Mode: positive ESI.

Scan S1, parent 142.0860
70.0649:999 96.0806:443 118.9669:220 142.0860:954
Ion formula C7H12NO2+; adduct and structure open. Estimated probability 1.00. Observed at 18.0 min. Energy setting: 50.
Peak assignments: 70.0649 C4H8N+ loss of C3H4O2; 96.0806 C6H10N+ loss of CH2O2; 142.0860 C7H12NO2+ (precursor)

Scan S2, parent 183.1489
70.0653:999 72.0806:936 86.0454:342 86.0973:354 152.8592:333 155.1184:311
Ion formula C10H19N2O+; adduct and structure open. Estimated probability 1.00. Observed at 18.0 min. Energy setting: 50.
Peak assignments: 70.0653 C4H8N+ loss of C6H11NO; 72.0806 C4H10N+ loss of C6H9NO; 86.0973 C5H12N+ loss of C5H7NO; 155.1184 C8H15N2O+ loss of C2H4

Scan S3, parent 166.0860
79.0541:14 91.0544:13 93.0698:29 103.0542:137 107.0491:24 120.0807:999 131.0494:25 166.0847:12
C9H11NO2, seen as [M+H]+. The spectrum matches Phenylalanine, NC(Cc1ccccc1)C(=O)O (MSI level 2). Class: Carboxylic acids and derivatives. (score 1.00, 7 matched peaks). Observed at 18.0 min. Energy setting: 50.
Peak assignments: 79.0541 C6H7+ loss of C3H5NO2; 91.0544 C7H7+ loss of C2H5NO2; 93.0698 C7H9+ loss of C2H3NO2; 103.0542 C8H7+ loss of CH5NO2; 107.0491 C7H7O+ loss of C2H5NO; 120.0807 C8H10N+ loss of CH2O2; 131.0494 C9H7O+ loss of H2O + NH3; 166.0847 C9H12NO2+ (precursor)

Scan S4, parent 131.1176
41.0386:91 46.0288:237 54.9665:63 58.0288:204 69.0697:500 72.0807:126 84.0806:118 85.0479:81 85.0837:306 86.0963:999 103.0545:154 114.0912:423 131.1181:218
C6H15N2O+; most likely C6H14N2O as [M+H]+. No structure assigned. Estimated probability 0.97. Observed at 18.0 min. Energy setting: 50.
Peak assignments: 41.0386 C3H5+ loss of C3H10N2O; 46.0288 CH4NO+ loss of C5H11N; 58.0288 C2H4NO+ loss of C4H11N; 69.0697 C5H9+ loss of CH6N2O; 72.0807 C4H10N+ loss of C2H5NO; 84.0806 C5H10N+ loss of CH5NO; 86.0963 C5H12N+ loss of CH3NO; 114.0912 C6H12NO+ loss of NH3; 131.1181 C6H15N2O+ (precursor)
Chance of each structure for C6H14N2O [M+H]+: N-(5-aminopentyl)formamide, NCCCCCNC=O: 45%; not listed: 55%

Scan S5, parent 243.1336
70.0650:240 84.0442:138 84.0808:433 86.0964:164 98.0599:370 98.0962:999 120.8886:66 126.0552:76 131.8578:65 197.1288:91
Ion formula C11H19N2O4+; adduct and structure open. Estimated probability 0.99. Observed at 18.0 min. Energy setting: 50.
Peak assignments: 70.0650 C4H8N+ loss of C7H11NO4; 84.0442 C4H6NO+ loss of C7H13NO3; 84.0808 C5H10N+ loss of C6H9NO4; 86.0964 C5H12N+ loss of C6H7NO4; 98.0599 C5H8NO+ loss of C6H11NO3; 98.0962 C6H12N+ loss of C5H7NO4; 126.0552 C6H8NO2+ loss of C5H11NO2; 197.1288 C10H17N2O2+ loss of CH2O2

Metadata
Species: Escherichia coli
Mass spectrometer: Thermo Orbitrap Exploris 240
Treatment: untreated growth control
Strain: clinical isolate
Material: culture supernatant
Time: 0 h
Study: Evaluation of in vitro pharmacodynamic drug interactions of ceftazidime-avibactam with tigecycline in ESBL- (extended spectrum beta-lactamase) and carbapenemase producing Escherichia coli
